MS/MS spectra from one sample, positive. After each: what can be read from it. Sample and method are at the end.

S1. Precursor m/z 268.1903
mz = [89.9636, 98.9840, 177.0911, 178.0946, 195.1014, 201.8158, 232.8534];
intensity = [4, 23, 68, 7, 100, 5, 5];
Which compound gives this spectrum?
Ion formula C15H26NO3+; adduct and structure open. Observed at 375 s.

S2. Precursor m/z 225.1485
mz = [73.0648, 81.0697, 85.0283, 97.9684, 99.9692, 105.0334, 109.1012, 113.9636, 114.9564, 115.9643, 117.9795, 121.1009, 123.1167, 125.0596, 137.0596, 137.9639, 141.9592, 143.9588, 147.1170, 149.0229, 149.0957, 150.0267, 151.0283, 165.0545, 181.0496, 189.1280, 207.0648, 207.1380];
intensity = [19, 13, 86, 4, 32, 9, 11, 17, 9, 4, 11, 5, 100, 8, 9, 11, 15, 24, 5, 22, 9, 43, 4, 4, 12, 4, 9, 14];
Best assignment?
Ion formula C13H21O3+; adduct and structure open. Observed at 376 s.
Structure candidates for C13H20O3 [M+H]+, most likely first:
  CC(=O)CC(=O)C1=C(C)CC(O)CC1(C)C, p=15%
  none of these, p=85%

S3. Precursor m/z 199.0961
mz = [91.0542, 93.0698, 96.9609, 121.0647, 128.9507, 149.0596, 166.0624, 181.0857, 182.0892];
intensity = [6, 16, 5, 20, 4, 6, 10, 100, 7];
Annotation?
Ion formula C10H15O4+; adduct and structure open. Class: Phenols. Observed at 379 s.

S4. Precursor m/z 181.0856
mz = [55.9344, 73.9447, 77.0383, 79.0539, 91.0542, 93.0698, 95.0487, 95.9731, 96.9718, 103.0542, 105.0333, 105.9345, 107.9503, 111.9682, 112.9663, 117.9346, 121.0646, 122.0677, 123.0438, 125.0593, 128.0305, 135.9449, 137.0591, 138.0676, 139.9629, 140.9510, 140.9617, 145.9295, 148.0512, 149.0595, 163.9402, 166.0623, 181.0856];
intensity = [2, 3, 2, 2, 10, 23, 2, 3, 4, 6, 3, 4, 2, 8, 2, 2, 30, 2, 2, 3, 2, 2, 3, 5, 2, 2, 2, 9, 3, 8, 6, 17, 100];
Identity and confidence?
Ion formula C10H13O3+; adduct and structure open. Observed at 380 s.

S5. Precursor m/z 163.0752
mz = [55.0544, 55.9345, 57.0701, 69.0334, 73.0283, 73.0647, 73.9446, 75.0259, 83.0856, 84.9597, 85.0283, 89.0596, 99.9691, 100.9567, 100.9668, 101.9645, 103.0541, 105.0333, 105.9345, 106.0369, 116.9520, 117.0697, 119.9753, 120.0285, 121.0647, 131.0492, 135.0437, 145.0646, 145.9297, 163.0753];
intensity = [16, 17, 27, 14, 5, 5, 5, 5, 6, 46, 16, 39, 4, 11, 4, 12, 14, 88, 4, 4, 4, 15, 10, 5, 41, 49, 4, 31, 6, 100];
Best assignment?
Ion formula C10H11O2+; adduct and structure open. Possibly formed in the source. Observed at 380 s.

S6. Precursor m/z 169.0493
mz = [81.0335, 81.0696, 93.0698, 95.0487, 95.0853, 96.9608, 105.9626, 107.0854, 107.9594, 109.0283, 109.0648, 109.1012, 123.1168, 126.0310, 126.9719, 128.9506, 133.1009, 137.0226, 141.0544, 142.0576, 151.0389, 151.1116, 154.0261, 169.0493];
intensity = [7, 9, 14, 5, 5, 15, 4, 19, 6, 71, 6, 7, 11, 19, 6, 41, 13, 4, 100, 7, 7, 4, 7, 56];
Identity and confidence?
Ion C8H9O4+, likely [M+H]+ of C8H8O4; structure open. Observed at 385 s.
Structure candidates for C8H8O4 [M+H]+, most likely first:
  2,6-Dimethoxyquinone, COC1=CC(=O)C=C(OC)C1=O, p=16%
  2,5-Dimethoxy-1,4-benzoquinone, COC1=CC(=O)C(OC)=CC1=O, p=10%
  4,5-dimethoxycyclohexa-3,5-diene-1,2-dione, COC1=CC(=O)C(=O)C=C1OC, p=4%
  3,5-dimethoxycyclohexa-3,5-diene-1,2-dione, COC1=CC(=O)C(=O)C(OC)=C1, p=4%
  none of these, p=66%

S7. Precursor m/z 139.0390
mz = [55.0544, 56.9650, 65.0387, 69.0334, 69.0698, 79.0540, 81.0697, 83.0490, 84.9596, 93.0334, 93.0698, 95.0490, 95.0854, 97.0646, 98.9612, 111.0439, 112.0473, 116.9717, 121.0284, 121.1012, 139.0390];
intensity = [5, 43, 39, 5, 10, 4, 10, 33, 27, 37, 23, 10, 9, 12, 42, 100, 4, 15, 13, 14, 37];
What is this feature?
Ion formula C7H7O3+; adduct and structure open. Observed at 389 s.

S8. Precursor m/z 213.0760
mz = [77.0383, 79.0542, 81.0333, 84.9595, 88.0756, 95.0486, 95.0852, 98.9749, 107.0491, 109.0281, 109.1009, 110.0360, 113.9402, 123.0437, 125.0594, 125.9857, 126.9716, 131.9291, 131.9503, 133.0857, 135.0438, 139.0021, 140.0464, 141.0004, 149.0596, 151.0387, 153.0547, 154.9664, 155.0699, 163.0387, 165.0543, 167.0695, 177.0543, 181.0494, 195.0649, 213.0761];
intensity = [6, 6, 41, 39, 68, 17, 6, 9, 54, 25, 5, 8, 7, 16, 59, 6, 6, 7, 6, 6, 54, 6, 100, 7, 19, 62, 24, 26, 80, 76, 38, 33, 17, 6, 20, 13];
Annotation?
Ion C10H13O5+, likely [M+H]+ of C10H12O5; structure open. Observed at 391 s.
Structure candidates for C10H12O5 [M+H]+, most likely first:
  Danielone, COc1cc(C(=O)CO)cc(OC)c1O, p=17%
  none of these, p=83%

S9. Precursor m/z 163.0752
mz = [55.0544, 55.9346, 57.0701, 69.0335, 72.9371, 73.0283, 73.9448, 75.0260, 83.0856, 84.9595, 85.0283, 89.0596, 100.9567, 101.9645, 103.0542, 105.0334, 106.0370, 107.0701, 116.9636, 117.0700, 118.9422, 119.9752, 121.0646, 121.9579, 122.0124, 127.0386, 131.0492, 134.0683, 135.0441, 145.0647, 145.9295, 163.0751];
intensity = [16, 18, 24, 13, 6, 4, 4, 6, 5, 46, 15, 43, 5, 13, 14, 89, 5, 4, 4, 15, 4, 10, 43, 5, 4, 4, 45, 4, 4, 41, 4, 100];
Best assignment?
Ion formula C10H11O2+; adduct and structure open. Observed at 391 s.

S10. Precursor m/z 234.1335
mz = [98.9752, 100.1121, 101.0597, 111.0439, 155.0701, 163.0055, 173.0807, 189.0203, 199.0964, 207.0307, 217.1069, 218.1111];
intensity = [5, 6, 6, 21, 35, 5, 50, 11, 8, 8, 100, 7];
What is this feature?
Ion formula C10H20NO5+; adduct and structure open. Observed at 393 s.

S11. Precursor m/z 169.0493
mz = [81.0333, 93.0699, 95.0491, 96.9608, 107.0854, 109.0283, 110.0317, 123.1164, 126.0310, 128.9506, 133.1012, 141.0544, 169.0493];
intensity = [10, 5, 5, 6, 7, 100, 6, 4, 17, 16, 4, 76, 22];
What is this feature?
Ion C8H9O4+, likely [M+H]+ of C8H8O4; structure open. Observed at 396 s.
Structure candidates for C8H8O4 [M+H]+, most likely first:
  2,6-Dimethoxyquinone, COC1=CC(=O)C=C(OC)C1=O, p=16%
  2,5-Dimethoxy-1,4-benzoquinone, COC1=CC(=O)C(OC)=CC1=O, p=10%
  4,5-dimethoxycyclohexa-3,5-diene-1,2-dione, COC1=CC(=O)C(=O)C=C1OC, p=4%
  3,5-dimethoxycyclohexa-3,5-diene-1,2-dione, COC1=CC(=O)C(=O)C(OC)=C1, p=4%
  none of these, p=66%

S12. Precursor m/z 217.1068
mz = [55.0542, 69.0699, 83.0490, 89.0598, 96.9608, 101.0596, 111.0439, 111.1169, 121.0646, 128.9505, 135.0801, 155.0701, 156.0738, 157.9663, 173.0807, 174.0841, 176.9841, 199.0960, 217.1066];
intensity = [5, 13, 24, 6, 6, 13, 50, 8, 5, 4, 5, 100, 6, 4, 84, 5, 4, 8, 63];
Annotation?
Ion formula C10H17O5+; adduct and structure open. Observed at 397 s.

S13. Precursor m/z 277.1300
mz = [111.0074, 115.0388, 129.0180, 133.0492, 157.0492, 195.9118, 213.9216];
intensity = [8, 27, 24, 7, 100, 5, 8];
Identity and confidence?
Triethyl citrate, CCOC(=O)CC(O)(CC(=O)OCC)C(=O)OCC; C12H20O7, [M+H]+. No standard was run. Class: Carboxylic acids and derivatives. Observed at 398 s.
Structure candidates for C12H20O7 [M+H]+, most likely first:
  Triethyl citrate, CCOC(=O)CC(O)(CC(=O)OCC)C(=O)OCC, p=92%
  none of these, p=8%

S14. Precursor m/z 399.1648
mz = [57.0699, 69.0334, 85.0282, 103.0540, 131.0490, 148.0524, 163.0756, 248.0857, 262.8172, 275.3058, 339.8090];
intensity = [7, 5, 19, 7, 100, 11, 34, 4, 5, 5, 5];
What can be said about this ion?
Ion formula C19H27O9+; adduct and structure open. Observed at 403 s.

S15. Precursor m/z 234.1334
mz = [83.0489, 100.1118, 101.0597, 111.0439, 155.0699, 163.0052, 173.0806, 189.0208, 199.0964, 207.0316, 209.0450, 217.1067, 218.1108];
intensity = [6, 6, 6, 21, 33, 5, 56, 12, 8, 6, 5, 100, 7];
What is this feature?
Ion formula C10H20NO5+; adduct and structure open. Observed at 404 s.

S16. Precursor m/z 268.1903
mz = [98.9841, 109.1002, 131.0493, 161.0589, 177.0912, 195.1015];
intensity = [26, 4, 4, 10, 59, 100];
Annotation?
Ion formula C15H26NO3+; adduct and structure open. Observed at 406 s.

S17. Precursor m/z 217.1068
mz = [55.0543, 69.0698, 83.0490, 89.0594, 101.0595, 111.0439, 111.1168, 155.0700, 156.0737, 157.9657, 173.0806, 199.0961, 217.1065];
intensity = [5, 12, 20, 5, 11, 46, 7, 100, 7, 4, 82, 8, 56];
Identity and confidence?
Ion formula C10H17O5+; adduct and structure open. Observed at 407 s.

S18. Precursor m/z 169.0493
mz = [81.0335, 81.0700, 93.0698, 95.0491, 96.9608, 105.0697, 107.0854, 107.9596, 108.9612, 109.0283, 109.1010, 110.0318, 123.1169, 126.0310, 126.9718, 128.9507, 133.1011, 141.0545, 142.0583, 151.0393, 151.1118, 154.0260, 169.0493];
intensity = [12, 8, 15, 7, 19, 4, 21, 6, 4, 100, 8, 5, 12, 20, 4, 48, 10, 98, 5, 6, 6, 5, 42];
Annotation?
Ion C8H9O4+, likely [M+H]+ of C8H8O4; structure open. Observed at 407 s.
Structure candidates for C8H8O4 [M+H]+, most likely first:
  2,6-Dimethoxyquinone, COC1=CC(=O)C=C(OC)C1=O, p=16%
  2,5-Dimethoxy-1,4-benzoquinone, COC1=CC(=O)C(OC)=CC1=O, p=10%
  4,5-dimethoxycyclohexa-3,5-diene-1,2-dione, COC1=CC(=O)C(=O)C=C1OC, p=4%
  3,5-dimethoxycyclohexa-3,5-diene-1,2-dione, COC1=CC(=O)C(=O)C(OC)=C1, p=4%
  none of these, p=66%

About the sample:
Listed for the study as a whole: Bacteria, Fungi
MS platform: Q Exactive Plus
Sample metadata: material: wood shavings extract; extract: 50% methanol soak; method: reverse phase LC-MS/MS, Q Exactive Plus
Data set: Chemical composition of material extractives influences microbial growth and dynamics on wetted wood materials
Keywords: metabolomics, built environment, wood
